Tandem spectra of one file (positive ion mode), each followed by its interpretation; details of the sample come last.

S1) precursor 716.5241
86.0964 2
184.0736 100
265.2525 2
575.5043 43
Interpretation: Composition C39H75NO8P+; not identified further. Likely class: Glycerophospholipids. Estimated probability 1.00.
Peak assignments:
575.5043 = C37H67O4+
184.0736 = C5H15NO4P+

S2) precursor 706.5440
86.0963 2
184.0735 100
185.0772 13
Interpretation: Ion C38H77NO8P+, likely [M+H]+ of C38H76NO8P; structure open. Likely class: Glycerophospholipids. Estimated probability 0.97.
Peak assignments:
184.0735 = C5H15NO4P+

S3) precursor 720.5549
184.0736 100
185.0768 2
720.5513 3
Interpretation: [M+H]+ of PC 31:0, C39H78NO8P. Estimated probability 0.99.
Peak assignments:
720.5513 = precursor
184.0736 = C5H15NO4P+

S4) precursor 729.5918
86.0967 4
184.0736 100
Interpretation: SM 36:2;O2, C41H81N2O6P, [M+H]+; sphingomyelin by its class-specific fragments.
Peak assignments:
184.0736 = C5H15NO4P+

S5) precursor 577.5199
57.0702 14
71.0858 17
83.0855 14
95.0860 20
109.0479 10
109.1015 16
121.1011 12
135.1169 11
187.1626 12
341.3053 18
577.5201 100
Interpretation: Composition C37H69O4+; not identified further. Likely class: Glycerolipids. Estimated probability 0.98.
Peak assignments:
577.5201 = precursor
341.3053 = C21H41O3+
135.1169 = C10H15+
121.1011 = C9H13+
109.1015 = C8H13+
95.0860 = C7H11+
83.0855 = C6H11+
71.0858 = C5H11+
57.0702 = C4H9+

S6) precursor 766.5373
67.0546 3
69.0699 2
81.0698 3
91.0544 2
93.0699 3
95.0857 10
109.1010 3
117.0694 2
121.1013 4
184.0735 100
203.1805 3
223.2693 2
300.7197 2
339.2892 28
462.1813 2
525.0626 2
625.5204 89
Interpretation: Composition C43H77NO8P+; not identified further. Likely class: Glycerophospholipids. Estimated probability 1.00.
Peak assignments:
625.5204 = C41H69O4+
339.2892 = C21H39O3+
184.0735 = C5H15NO4P+
121.1013 = C9H13+
95.0857 = C7H11+

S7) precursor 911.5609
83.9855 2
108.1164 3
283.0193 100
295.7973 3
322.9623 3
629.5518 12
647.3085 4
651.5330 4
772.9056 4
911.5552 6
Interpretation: [M+Na]+ of PI 38:3, C47H85O13P. Estimated probability 0.94.
Peak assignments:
911.5552 = precursor
629.5518 = C41H73O4+
283.0193 = C6H13NaO9P+

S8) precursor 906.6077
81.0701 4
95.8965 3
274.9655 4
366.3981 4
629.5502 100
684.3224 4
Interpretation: Fragments are those of a phosphatidylinositol. Mass fits PI 38:3, C47H85O13P, as [M+NH4]+. Sum composition; the individual chains are not resolved.
Peak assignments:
629.5502 = C41H73O4+
81.0701 = C6H9+

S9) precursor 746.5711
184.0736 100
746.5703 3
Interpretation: Ion C41H81NO8P+, likely [M+H]+ of C41H80NO8P; structure open. Likely class: Glycerophospholipids. Estimated probability 1.00.
Peak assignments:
746.5703 = precursor
184.0736 = C5H15NO4P+

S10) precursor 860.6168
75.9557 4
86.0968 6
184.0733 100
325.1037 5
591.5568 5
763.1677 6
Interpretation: phosphatidylcholine; PC 42:7; C50H86NO8P; [M+H]+.
Peak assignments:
184.0733 = C5H15NO4P+
86.0968 = C5H12N+

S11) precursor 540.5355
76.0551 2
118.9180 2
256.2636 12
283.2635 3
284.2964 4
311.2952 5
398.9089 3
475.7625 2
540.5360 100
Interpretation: Composition C34H70NO3+; not identified further. Estimated probability 0.99.
Peak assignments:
540.5360 = precursor
311.2952 = C20H39O2+
284.2964 = C18H38NO+
283.2635 = C18H35O2+
256.2636 = C16H34NO+

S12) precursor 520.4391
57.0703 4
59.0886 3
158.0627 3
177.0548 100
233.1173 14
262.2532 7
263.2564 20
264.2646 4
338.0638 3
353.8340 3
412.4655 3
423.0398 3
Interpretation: Ion C32H58NO4+, likely [M+NH4]+ of C32H54O4; structure open. Likely class: Cinnamic acids and derivatives. Estimated probability 0.94.
Peak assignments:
262.2532 = C18H32N+
233.1173 = C14H17O3+
177.0548 = C10H9O3+
57.0703 = C4H9+
Structure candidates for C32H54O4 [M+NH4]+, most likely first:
Docosyl trans-ferulate, CCCCCCCCCCCCCCCCCCCCCCOC(=O)C=Cc1ccc(O)c(OC)c1, p=0.10
CCCCCCCCCCCCCCCCCCOC(=O)C=Cc1ccc(OCC(C)C)c(OC)c1 (in silico), p=0.06
none of these, p=0.84

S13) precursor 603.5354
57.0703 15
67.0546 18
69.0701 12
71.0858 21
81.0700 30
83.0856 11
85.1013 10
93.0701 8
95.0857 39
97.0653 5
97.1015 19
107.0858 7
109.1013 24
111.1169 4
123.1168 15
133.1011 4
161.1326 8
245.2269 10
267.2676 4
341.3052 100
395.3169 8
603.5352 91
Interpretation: Composition C39H71O4+; not identified further. Likely class: Glycerolipids. Estimated probability 0.98.
Peak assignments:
603.5352 = precursor
395.3169 = C24H43O4+
341.3052 = C21H41O3+
245.2269 = C18H29+
161.1326 = C12H17+
123.1168 = C9H15+
109.1013 = C8H13+
107.0858 = C8H11+
97.1015 = C7H13+
97.0653 = C6H9O+
95.0857 = C7H11+
93.0701 = C7H9+
85.1013 = C6H13+
83.0856 = C6H11+
81.0700 = C6H9+
71.0858 = C5H11+
69.0701 = C5H9+
67.0546 = C5H7+
57.0703 = C4H9+

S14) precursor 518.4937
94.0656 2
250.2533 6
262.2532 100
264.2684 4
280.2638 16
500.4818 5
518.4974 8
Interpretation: Composition C34H64NO2+; not identified further. Estimated probability 1.00.
Peak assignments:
518.4974 = precursor
500.4818 = C34H62NO+ (H2O lost)
280.2638 = C18H34NO+
264.2684 = C18H34N+
262.2532 = C18H32N+
250.2533 = C17H32N+

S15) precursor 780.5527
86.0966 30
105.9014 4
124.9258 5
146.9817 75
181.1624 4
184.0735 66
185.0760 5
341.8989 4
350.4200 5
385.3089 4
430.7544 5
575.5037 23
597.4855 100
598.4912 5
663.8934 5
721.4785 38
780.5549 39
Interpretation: Ion C42H80NNaO8P+, likely [M+Na]+ of C42H80NO8P; structure open. Likely class: Glycerophospholipids. Estimated probability 0.97.
Peak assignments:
780.5549 = precursor
721.4785 = C39H71NaO8P+ (C3H9N lost)
385.3089 = C24H42NaO2+
146.9817 = C2H5NaO4P+
86.0966 = C5H12N+

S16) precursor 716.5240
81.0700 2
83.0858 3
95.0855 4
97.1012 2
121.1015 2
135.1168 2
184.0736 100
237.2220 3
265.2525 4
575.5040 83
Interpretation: Composition C39H75NO8P+; not identified further. Likely class: Glycerophospholipids. Estimated probability 1.00.
Peak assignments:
575.5040 = C37H67O4+
184.0736 = C5H15NO4P+

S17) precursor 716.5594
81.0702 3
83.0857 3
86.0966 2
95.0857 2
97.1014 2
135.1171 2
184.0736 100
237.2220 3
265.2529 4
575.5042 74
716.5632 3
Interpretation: Lipid: PC O-32:2 (C40H78NO7P, [M+H]+).
Peak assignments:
716.5632 = precursor
575.5042 = C37H67O4+
184.0736 = C5H15NO4P+

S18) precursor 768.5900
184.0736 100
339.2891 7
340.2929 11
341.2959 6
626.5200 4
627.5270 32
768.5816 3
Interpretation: Lipid: PC O-36:4 (C44H82NO7P, [M+H]+).
Peak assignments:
339.2891 = C21H39O3+
184.0736 = C5H15NO4P+

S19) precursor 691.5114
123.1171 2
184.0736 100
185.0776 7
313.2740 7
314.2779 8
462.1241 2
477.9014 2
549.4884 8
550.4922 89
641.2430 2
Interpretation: Not annotated.

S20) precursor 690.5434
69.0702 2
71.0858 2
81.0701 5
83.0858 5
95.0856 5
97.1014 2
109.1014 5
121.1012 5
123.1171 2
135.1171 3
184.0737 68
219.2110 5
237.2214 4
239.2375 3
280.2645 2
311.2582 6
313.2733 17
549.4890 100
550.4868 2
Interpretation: ether phosphatidylcholine; PC O-30:1; C38H76NO7P; [M+H]+.
Peak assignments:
549.4890 = C35H65O4+
313.2733 = C19H37O3+
311.2582 = C19H35O3+
237.2214 = C16H29O+
219.2110 = C16H27+
184.0737 = C5H15NO4P+
121.1012 = C9H13+
109.1014 = C8H13+
95.0856 = C7H11+
83.0858 = C6H11+
81.0701 = C6H9+

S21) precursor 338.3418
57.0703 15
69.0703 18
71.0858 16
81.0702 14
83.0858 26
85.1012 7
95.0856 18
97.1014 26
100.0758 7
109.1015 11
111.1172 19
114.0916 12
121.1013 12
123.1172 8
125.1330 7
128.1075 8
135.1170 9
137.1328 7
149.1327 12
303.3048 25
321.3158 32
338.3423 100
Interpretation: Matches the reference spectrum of FA 22:1 amide: C22H43NO, ion [M+H]+. Belongs to fatty acid amide.
Peak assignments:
338.3423 = precursor
321.3158 = C22H41O+ (NH3 lost)
303.3048 = C22H39+ (H2O + NH3 lost)
149.1327 = C11H17+
137.1328 = C10H17+
135.1170 = C10H15+
128.1075 = C7H14NO+
125.1330 = C9H17+
123.1172 = C9H15+
121.1013 = C9H13+
114.0916 = C6H12NO+
111.1172 = C8H15+
109.1015 = C8H13+
100.0758 = C5H10NO+
97.1014 = C7H13+
95.0856 = C7H11+
85.1012 = C6H13+
83.0858 = C6H11+
81.0702 = C6H9+
71.0858 = C5H11+
69.0703 = C5H9+
57.0703 = C4H9+

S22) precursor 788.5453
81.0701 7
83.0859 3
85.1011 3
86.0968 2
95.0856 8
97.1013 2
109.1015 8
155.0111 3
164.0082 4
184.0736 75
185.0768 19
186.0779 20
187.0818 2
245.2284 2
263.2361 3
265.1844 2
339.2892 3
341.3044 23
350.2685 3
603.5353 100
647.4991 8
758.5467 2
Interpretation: Lipid: PS 36:2 (C42H78NO10P, [M+H]+). Only the total of carbons and double bonds is known.
Peak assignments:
603.5353 = C39H71O4+
341.3044 = C21H41O3+
109.1015 = C8H13+
95.0856 = C7H11+
81.0701 = C6H9+

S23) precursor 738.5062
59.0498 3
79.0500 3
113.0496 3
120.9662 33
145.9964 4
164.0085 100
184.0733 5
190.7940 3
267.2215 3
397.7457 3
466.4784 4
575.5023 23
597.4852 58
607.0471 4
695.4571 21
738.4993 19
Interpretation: Ion C39H74NNaO8P+, likely [M+Na]+ of C39H74NO8P; structure open. Likely class: Glycerophospholipids. Estimated probability 0.94.
Peak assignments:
738.4993 = precursor
597.4852 = C37H66NaO4+
164.0085 = C2H8NNaO4P+

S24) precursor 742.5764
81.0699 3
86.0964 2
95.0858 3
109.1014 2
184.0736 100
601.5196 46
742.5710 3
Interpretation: Lipid: PC O-34:3 (C42H80NO7P, [M+H]+).
Peak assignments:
742.5710 = precursor
601.5196 = C39H69O4+
184.0736 = C5H15NO4P+

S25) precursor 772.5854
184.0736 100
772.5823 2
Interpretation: Ion C43H83NO8P+, likely [M+H]+ of C43H82NO8P; structure open. Likely class: Glycerophospholipids. Estimated probability 0.99.
Peak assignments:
772.5823 = precursor
184.0736 = C5H15NO4P+

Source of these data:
Source: Homo sapiens
Acquired on: Thermo Q Exactive Orbitrap
Preparation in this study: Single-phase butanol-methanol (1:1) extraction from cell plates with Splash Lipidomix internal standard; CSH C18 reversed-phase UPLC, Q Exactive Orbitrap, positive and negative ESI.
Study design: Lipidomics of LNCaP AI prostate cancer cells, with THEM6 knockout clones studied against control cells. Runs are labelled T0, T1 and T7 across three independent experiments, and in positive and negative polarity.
Method: positive polarity, reversed-phase C18
Strain: LNCaP AI
Extract: butanol-methanol (1:1)
Material: LNCaP AI cells
Dataset: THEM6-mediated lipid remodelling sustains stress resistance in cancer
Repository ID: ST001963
